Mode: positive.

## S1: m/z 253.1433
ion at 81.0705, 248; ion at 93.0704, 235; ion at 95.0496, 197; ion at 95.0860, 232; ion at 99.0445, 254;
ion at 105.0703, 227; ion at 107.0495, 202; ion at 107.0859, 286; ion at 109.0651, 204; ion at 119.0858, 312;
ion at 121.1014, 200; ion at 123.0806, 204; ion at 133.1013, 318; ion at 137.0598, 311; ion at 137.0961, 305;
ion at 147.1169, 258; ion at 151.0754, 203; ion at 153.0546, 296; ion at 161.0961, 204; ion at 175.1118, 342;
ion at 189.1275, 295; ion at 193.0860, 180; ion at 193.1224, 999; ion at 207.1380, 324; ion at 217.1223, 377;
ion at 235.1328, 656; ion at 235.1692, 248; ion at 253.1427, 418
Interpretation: Composition C14H21O4+; not identified further. Retention time: 6.5 min.
Peaks:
253.1427 = C14H21O4+ (precursor)
235.1328 = C14H19O3+ (H2O lost)
217.1223 = C14H17O2+ (2 H2O lost)
207.1380 = C13H19O2+ (CH2O2 lost)
193.1224 = C12H17O2+ (C2H4O2 lost)
193.0860 = C11H13O3+ (C3H8O lost)
189.1275 = C13H17O+ (CH2O2 + H2O lost)
175.1118 = C12H15O+ (C2H6O3 lost)
161.0961 = C11H13O+ (C3H8O3 lost)
153.0546 = C8H9O3+
151.0754 = C9H11O2+
147.1169 = C11H15+
137.0961 = C9H13O+
137.0598 = C8H9O2+
119.0858 = C9H11+
109.0651 = C7H9O+
107.0859 = C8H11+
107.0495 = C7H7O+
105.0703 = C8H9+
99.0445 = C5H7O2+
95.0860 = C7H11+
95.0496 = C6H7O+
93.0704 = C7H9+
81.0705 = C6H9+

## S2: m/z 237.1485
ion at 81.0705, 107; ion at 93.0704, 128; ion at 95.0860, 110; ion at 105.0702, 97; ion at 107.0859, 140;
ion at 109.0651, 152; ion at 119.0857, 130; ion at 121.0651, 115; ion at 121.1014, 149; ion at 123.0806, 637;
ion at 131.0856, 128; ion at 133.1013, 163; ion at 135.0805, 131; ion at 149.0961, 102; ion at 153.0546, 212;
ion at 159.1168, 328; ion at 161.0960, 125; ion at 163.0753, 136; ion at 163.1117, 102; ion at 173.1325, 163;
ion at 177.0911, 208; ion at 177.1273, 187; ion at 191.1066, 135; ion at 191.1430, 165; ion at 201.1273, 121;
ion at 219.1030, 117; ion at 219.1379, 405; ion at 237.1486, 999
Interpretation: Composition C14H21O3+; not identified further. Retention time: 6.6 min.
Peaks:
237.1486 = C14H21O3+ (precursor)
219.1379 = C14H19O2+ (H2O lost)
201.1273 = C14H17O+ (2 H2O lost)
191.1430 = C13H19O+ (CH2O2 lost)
191.1066 = C12H15O2+ (C2H6O lost)
177.1273 = C12H17O+ (C2H4O2 lost)
177.0911 = C11H13O2+ (C3H8O lost)
173.1325 = C13H17+ (CH2O2 + H2O lost)
163.1117 = C11H15O+ (C3H6O2 lost)
163.0753 = C10H11O2+ (C4H10O lost)
161.0960 = C11H13O+ (C3H8O2 lost)
159.1168 = C12H15+ (C2H6O3 lost)
153.0546 = C8H9O3+ (C6H12 lost)
131.0856 = C10H11+
121.0651 = C8H9O+
119.0857 = C9H11+
109.0651 = C7H9O+
107.0859 = C8H11+
105.0702 = C8H9+
95.0860 = C7H11+
93.0704 = C7H9+
81.0705 = C6H9+

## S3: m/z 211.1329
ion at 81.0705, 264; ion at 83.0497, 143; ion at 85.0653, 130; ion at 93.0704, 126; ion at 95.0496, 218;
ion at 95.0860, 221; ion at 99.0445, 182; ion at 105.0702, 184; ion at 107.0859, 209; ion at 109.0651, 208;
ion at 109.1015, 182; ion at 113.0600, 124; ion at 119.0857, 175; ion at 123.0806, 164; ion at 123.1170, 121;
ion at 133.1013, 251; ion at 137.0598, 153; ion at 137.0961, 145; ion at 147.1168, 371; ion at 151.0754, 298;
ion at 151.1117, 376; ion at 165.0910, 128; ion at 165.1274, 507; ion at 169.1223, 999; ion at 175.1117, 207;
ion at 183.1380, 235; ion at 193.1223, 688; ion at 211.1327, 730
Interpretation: C12H19O3+; most likely C12H18O3 as [M+H]+. No structure assigned. Retention time: 6.6 min.
Peaks:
211.1327 = C12H19O3+ (precursor)
193.1223 = C12H17O2+ (H2O lost)
183.1380 = C11H19O2+ (CO lost)
175.1117 = C12H15O+ (2 H2O lost)
169.1223 = C10H17O2+ (C2H2O lost)
165.1274 = C11H17O+ (CH2O2 lost)
165.0910 = C10H13O2+ (C2H6O lost)
151.1117 = C10H15O+ (C2H4O2 lost)
151.0754 = C9H11O2+ (C3H8O lost)
147.1168 = C11H15+ (CH2O2 + H2O lost)
137.0961 = C9H13O+ (C3H6O2 lost)
137.0598 = C8H9O2+ (C4H10O lost)
123.1170 = C9H15+ (C3H4O3 lost)
119.0857 = C9H11+ (C3H8O3 lost)
113.0600 = C6H9O2+ (C6H10O lost)
109.1015 = C8H13+
109.0651 = C7H9O+
107.0859 = C8H11+
105.0702 = C8H9+
99.0445 = C5H7O2+
95.0860 = C7H11+
95.0496 = C6H7O+
93.0704 = C7H9+
85.0653 = C5H9O+
83.0497 = C5H7O+
81.0705 = C6H9+

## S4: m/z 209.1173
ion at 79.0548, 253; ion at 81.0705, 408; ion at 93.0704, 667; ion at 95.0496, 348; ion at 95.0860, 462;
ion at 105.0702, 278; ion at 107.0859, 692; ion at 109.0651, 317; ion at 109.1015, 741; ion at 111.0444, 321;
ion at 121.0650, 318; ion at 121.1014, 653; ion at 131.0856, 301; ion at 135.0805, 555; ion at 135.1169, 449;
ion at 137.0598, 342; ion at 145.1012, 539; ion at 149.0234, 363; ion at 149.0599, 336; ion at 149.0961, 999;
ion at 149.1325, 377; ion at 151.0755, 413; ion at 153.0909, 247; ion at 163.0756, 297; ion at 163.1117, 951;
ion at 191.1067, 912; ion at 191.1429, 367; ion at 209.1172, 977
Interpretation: Composition C12H17O3+; not identified further. Retention time: 6.6 min.
Peaks:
209.1172 = C12H17O3+ (precursor)
191.1067 = C12H15O2+ (H2O lost)
163.1117 = C11H15O+ (CH2O2 lost)
163.0756 = C10H11O2+ (C2H6O lost)
153.0909 = C9H13O2+ (C3H4O lost)
151.0755 = C9H11O2+ (C3H6O lost)
149.0599 = C9H9O2+ (C3H8O lost)
145.1012 = C11H13+ (CH2O2 + H2O lost)
137.0598 = C8H9O2+ (C4H8O lost)
135.1169 = C10H15+ (C2H2O3 lost)
131.0856 = C10H11+ (C2H6O3 lost)
121.0650 = C8H9O+ (C4H8O2 lost)
111.0444 = C6H7O2+ (C6H10O lost)
109.1015 = C8H13+
109.0651 = C7H9O+
107.0859 = C8H11+
105.0702 = C8H9+
95.0860 = C7H11+
95.0496 = C6H7O+
93.0704 = C7H9+
81.0705 = C6H9+
79.0548 = C6H7+

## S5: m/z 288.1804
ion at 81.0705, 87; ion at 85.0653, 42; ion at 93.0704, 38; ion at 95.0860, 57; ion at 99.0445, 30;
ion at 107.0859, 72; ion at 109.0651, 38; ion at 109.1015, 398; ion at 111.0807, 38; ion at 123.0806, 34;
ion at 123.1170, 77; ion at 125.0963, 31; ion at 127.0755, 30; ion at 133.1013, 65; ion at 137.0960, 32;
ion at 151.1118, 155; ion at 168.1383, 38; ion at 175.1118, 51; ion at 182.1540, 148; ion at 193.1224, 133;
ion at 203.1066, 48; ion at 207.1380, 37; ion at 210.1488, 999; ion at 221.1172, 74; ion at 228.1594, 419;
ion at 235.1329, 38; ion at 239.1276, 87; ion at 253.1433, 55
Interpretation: Composition C14H26NO5+; not identified further. Retention time: 6.6 min.
Peaks:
253.1433 = C14H21O4+ (H2O + NH3 lost)
239.1276 = C13H19O4+ (CH7NO lost)
228.1594 = C12H22NO3+ (C2H4O2 lost)
221.1172 = C13H17O3+ (CH9NO2 lost)
210.1488 = C12H20NO2+ (C2H6O3 lost)
203.1066 = C13H15O2+ (CH11NO3 lost)
193.1224 = C12H17O2+ (C2H9NO3 lost)
182.1540 = C11H20NO+
175.1118 = C12H15O+
151.1118 = C10H15O+
123.1170 = C9H15+
109.1015 = C8H13+
107.0859 = C8H11+
95.0860 = C7H11+
85.0653 = C5H9O+
81.0705 = C6H9+

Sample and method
Species named by the depositors: Lingulodinium
Mass spectrometer: Q Exactive
Preparation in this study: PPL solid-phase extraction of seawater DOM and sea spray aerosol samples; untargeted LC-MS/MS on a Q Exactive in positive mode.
This injection: method: positive mode; material: sea spray aerosol (PPL extracted); setting: coastal pier, red tide bloom
Dataset: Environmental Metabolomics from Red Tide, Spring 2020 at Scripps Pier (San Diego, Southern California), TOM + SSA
Keywords: DOM, TOM, Environmental Metabolomics, Sea Spray Aerosols, Red Tide, Dinoflagelate
MassIVE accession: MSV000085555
